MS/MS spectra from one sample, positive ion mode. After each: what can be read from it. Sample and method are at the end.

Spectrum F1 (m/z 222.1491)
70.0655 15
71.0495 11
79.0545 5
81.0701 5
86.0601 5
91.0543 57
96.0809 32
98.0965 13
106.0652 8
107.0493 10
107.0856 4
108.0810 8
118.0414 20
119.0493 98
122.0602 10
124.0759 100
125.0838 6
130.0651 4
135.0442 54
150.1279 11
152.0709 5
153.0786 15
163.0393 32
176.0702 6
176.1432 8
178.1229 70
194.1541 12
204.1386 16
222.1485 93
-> Fragments: 178.1229 C11H16NO+, 124.0759 C7H10NO+, 119.0493 C8H7O+. Ion formula C13H20NO2+; adduct and structure open. Estimated probability 0.99. Eluted at 9.4 min.

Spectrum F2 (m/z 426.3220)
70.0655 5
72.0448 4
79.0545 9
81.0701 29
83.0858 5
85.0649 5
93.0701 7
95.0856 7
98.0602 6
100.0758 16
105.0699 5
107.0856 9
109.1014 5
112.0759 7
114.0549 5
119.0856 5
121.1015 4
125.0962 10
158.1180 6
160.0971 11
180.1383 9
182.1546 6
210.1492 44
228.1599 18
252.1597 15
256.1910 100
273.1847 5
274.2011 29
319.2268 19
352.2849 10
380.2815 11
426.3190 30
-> Peaks explained: 256.1910 C14H26NO3+, 210.1492 C12H20NO2+. Tentative composition C24H44NO5+. Estimated probability 0.81. Eluted at 9.4 min.

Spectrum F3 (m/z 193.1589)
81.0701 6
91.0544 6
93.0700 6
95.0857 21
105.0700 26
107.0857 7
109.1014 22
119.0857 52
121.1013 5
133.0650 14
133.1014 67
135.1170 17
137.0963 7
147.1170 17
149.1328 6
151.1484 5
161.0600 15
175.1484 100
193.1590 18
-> Fragment formulas: 175.1484 C13H19+, 133.1014 C10H13+, 119.0857 C9H11+. Ion formula C13H21O+; adduct and structure open. Estimated probability 1.00. Eluted at 9.4 min.

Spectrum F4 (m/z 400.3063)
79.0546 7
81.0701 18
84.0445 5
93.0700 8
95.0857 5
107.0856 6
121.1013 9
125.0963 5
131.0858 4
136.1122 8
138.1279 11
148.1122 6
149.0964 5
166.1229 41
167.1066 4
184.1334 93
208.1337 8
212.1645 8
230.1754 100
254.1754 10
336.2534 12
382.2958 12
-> C22H42NO5+; most likely C22H41NO5 as [M+H]+. No structure assigned. Estimated probability 0.75. Eluted at 9.4 min.

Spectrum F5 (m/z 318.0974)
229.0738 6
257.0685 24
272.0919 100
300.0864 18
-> Main product ions: 300.0864 C16H14NO5+, 272.0919 C15H14NO4+. C16H16NO6+; most likely C16H15NO6 as [M+H]+. No structure assigned. Estimated probability 0.97. Eluted at 9.4 min.

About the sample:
Source given for the study: Solanum lycopersicum
Mass spectrometer: Q Exactive
Extract: methanol-water (1:1)
Method: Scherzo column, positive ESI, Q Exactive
Dataset: Tomato Endophyte Positive Mode
Keywords: Tomato, Endophyte
